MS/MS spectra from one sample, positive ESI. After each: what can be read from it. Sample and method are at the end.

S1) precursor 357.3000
81.0696 6 C6H9+
83.0849 6 C6H11+
95.0851 7 C7H11+
97.1008 6 C7H13+
109.1003 5 C8H13+
121.1011 12 C9H13+
123.1159 5 C9H15+
135.1169 11 C10H15+
149.1327 7 C11H17+
247.2424 29 C18H31+
248.2457 5
265.2524 100 C18H33O+
266.2566 19
283.2630 11 C18H35O2+
339.2893 56 C21H39O3+
340.2933 15
357.2997 28 C21H41O4+ precursor
MG 18:1, C21H40O4, [M+H]+ (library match). Retention 588 s.

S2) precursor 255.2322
83.0849 34 C6H11+
85.1001 42 C6H13+
87.8774 10
95.0856 12 C7H11+
97.0648 21 C6H9O+
99.0806 9 C6H11O+
99.1160 12 C7H15+
101.0576 10
109.0996 21
111.0826 22
111.1170 18 C8H15+
113.0933 8
125.0981 15
135.1174 19 C10H15+
157.1216 10 C9H17O2+
163.0873 11
163.1440 9
167.1468 19
171.1409 12
181.1608 12
185.1571 22
195.2035 9
213.1935 10
213.2225 9
219.2114 91 C16H27+
220.2041 9
237.2217 100 C16H29O+
255.2322 49 C16H31O2+ precursor
The ion is C16H31O2+. Retention 566 s.

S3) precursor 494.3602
155.0105 2 C3H8O5P+
198.0535 1
322.3462 31 C22H44N+
323.3495 6
340.3575 9 C22H46NO+
341.3597 2
420.3232 3 C22H47NO4P+
451.3165 3
476.3498 4 C25H51NO5P+
494.3600 100 C25H53NO6P+ precursor
C25H52NO6P, seen as [M+H]+: LPE O-20:1. The chain is known only by its carbons and double bonds. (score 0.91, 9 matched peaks). Retention 573 s.

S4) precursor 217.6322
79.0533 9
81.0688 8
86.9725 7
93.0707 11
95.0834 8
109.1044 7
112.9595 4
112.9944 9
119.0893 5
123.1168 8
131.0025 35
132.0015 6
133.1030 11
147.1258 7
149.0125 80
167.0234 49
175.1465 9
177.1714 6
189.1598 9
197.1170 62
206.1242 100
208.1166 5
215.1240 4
No annotation. Retention 553 s.

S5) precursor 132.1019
86.0962 94 C5H12N+
112.9922 6
114.9649 5
132.1027 100 C6H14NO2+ precursor
Ion C6H14NO2+, likely [M+H]+ of C6H13NO2; structure open. Likely class: Carboxylic acids and derivatives. Retention 560 s.
Ranked candidates for C6H13NO2 [M+H]+: 30% Isoleucine, CCC(C)C(N)C(=O)O; 5% Leucine, CC(C)CC(N)C(=O)O; 65% none of these

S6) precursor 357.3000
81.0686 9
83.0855 11 C6H11+
93.0692 4 C7H9+
95.0847 10 C7H11+
97.0642 4 C6H9O+
97.1003 11 C7H13+
109.1006 11 C8H13+
111.1164 7 C8H15+
121.1014 23 C9H13+
123.1170 5 C9H15+
135.1166 20 C10H15+
139.1088 4
149.1322 11 C11H17+
151.1477 6 C11H19+
163.1465 7
165.1649 4
247.2421 33 C18H31+
248.2433 5
265.2523 100 C18H33O+
266.2562 26
283.2628 13 C18H35O2+
339.2894 68 C21H39O3+
340.2947 15
357.2995 22 C21H41O4+ precursor
MG 18:1, C21H40O4, [M+H]+ (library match). Belongs to monoacylglycerol. Retention 580 s.

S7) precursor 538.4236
86.0978 3
104.1067 39 C5H14NO+
105.1086 4
112.0291 2
124.9990 10 C2H6O4P+
184.0728 34 C5H15NO4P+
185.0789 2
223.0494 3
240.0973 2
244.1513 3
339.2226 3
363.2646 10 C19H40O4P+
376.2745 7
376.7791 2
536.4061 21
538.4221 100 C28H61NO6P+ precursor
Ion C28H61NO6P+, likely [M+H]+ of C28H60NO6P; structure open. Likely class: Glycerophospholipids. Retention 580 s.

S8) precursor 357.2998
81.0692 10 C6H9+
83.0845 9 C6H11+
95.0853 8 C7H11+
97.1004 6 C7H13+
107.0839 4
109.0998 8
121.1013 15 C9H13+
123.1160 4 C9H15+
135.1169 14 C10H15+
139.1113 5 C9H15O+
149.1334 5
165.1627 7 C12H21+
247.2421 27 C18H31+
248.2442 6
265.2524 100 C18H33O+
266.2549 21
283.2641 11
339.2886 68 C21H39O3+
340.2910 18
357.3009 25 C21H41O4+ precursor
C21H40O4, seen as [M+H]+: MG 18:1. Compound class: monoacylglycerol. Retention 579 s.

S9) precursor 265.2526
79.0539 2 C6H7+
81.0686 5
83.0827 5
94.0745 1
95.0855 5 C7H11+
97.0655 1 C6H9O+
97.0997 3
109.1013 2 C8H13+
111.0807 3 C7H11O+
111.1166 7 C8H15+
121.1016 10 C9H13+
122.1012 3
123.1150 2
135.1169 9 C10H15+
137.1320 2 C10H17+
149.1337 2
151.1479 4 C11H19+
153.1261 1
155.0669 1
155.1667 1
164.1494 1
165.1434 1
169.1586 1 C11H21O+
177.1539 2
199.1458 1
247.2410 17 C18H31+
263.0204 1
265.2523 100 C18H33O+ precursor
The ion is C18H33O+. May be an in-source fragment. Retention 589 s.

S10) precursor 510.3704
121.1001 5 C9H13+
135.1180 7
142.0261 100 C2H9NO4P+
147.1178 8
161.1331 11 C12H17+
341.3070 5
369.3496 51 C27H45+
370.3546 10
374.2567 5
507.3675 5
510.3731 6 C29H53NO4P+ precursor
Level 3: C29H52NO4P | [M+H]+ | CC(C)CCCC(C)C1CCC2C3CC=C4CC(OP(=O)(O)OCCN)CCC4(C)C3CCC12C or isomer. Retention 560 s.

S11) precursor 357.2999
81.0686 15
83.0855 14 C6H11+
95.0861 16 C7H11+
97.0645 4 C6H9O+
97.1000 9
109.0994 11
111.0804 4 C7H11O+
121.1010 23 C9H13+
123.1167 9 C9H15+
135.1169 19 C10H15+
149.1324 11 C11H17+
151.1494 4
163.1476 8 C12H19+
165.1611 6
247.2433 41
248.2472 7
265.2521 100 C18H33O+
266.2546 23
283.2629 10 C18H35O2+
339.2894 68 C21H39O3+
340.2928 15
357.2999 29 C21H41O4+ precursor
MG 18:1, C21H40O4, [M+H]+ (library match). (monoacylglycerol). Retention 578 s.

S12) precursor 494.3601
155.0103 3 C3H8O5P+
198.0553 1
322.3468 26 C22H44N+
323.3518 4
340.3563 8 C22H46NO+
341.3611 2
420.3254 3
451.3174 3
453.3349 3
476.3504 4 C25H51NO5P+
478.3643 2
494.3600 100 C25H53NO6P+ precursor
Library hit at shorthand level: LPE O-20:1 | C25H52NO6P | [M+H]+. Belongs to ether lysophosphatidylethanolamine. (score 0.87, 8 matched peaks). Retention 572 s.

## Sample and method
Species: Mus musculus
Mass spectrometer: maXis
Preparation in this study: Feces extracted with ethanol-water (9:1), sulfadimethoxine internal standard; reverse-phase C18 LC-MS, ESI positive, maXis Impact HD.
Treatment: high-fat diet
Material: feces
Strain: C57Bl/6
Health: HCC
Antibiotics: none
Extract: ethanol-water (9:1)
Method: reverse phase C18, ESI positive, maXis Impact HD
Time: 11 months
Data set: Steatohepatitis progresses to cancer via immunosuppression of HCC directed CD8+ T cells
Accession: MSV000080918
